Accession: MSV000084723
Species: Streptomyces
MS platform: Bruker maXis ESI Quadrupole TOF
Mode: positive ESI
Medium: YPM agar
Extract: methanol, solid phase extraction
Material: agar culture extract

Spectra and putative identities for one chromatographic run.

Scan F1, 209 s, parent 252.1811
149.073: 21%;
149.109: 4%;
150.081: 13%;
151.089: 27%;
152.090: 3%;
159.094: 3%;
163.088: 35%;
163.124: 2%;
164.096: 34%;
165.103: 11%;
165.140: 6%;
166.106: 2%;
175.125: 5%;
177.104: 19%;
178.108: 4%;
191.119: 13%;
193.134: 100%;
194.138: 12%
Ion C12H22N5O+, likely [M+H]+ of C12H21N5O; structure open. Confidence 0.98.
Ranked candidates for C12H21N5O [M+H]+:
CC(C)C1C(=O)C(CCCNC(=N)N)=NC=C1N 21%
CCC(C)c1ncc(CCCNC(=N)N)[nH]c1=O (in silico) 9%
Arglecin, CC(C)Cc1ncc(CCCNC(=N)N)[nH]c1=O 7%
not listed 63%
Annotated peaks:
m/z 149.073 C8H9N2O+
m/z 151.089 C8H11N2O+
m/z 163.088 C9H11N2O+
m/z 165.103 C9H13N2O+
m/z 165.140 C10H17N2+
m/z 175.125 C11H15N2+
m/z 177.104 C10H13N2O+
m/z 191.119 C11H15N2O+
m/z 193.134 C11H17N2O+

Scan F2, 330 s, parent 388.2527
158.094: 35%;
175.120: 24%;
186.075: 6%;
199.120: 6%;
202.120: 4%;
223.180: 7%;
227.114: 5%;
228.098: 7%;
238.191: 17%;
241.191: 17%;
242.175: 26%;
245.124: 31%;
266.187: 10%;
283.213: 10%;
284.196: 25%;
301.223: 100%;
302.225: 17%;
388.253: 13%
Ion C17H34N5O5+, likely [M+H]+ of C17H33N5O5; structure open. Confidence 0.94.
Ranked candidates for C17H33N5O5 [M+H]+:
CCCCCCCC(=O)NC(CCCNC(=N)N)C(=O)NC(CO)C(=O)O (in silico) 21%
not listed 79%
Annotated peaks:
m/z 158.094 C6H12N3O2+
m/z 175.120 C6H15N4O2+
m/z 199.120 C8H15N4O2+
m/z 202.120 C8H16N3O3+
m/z 227.114 C9H15N4O3+
m/z 228.098 C9H14N3O4+
m/z 238.191 C13H24N3O+
m/z 241.191 C13H25N2O2+
m/z 242.175 C13H24NO3+
m/z 245.124 C9H17N4O4+
m/z 266.187 C14H24N3O2+
m/z 283.213 C14H27N4O2+
m/z 301.223 C14H29N4O3+
m/z 388.253 C17H34N5O5+ (precursor)

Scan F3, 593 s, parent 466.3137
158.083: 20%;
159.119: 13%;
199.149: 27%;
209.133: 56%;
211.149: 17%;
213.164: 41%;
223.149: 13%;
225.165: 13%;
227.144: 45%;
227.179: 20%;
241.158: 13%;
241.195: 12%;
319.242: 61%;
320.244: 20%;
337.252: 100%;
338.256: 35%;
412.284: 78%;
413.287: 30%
Formula C26H43NO6, ion [M+H]+. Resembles glycocholic acid (C(CC(=O)NCC(=O)O)C(C)C1CCC2C3C(O)CC4CC(O)CCC4(C)C3CC(O)C12C) but not peak for peak; possibly an isomer.
Annotated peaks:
m/z 158.083 C7H12NO3+
m/z 159.119 C12H15+
m/z 199.149 C15H19+
m/z 209.133 C16H17+
m/z 211.149 C16H19+
m/z 213.164 C16H21+
m/z 223.149 C17H19+
m/z 225.165 C17H21+
m/z 227.144 C16H19O+
m/z 227.179 C17H23+
m/z 241.158 C17H21O+
m/z 241.195 C18H25+
m/z 319.242 C24H31+
m/z 337.252 C24H33O+
m/z 412.284 C26H38NO3+

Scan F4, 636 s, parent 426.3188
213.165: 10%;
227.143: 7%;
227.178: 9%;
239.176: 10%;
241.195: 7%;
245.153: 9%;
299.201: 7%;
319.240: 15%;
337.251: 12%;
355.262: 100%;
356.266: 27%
C24H40O5, seen as [M+NH4]+. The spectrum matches cholic acid, CC(CCC(=O)O)C1CCC2C3C(O)CC4CC(O)CCC4(C)C3CC(O)C12C (MSI level 2).
Annotated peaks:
m/z 213.165 C16H21+
m/z 337.251 C24H33O+
m/z 355.262 C24H35O2+
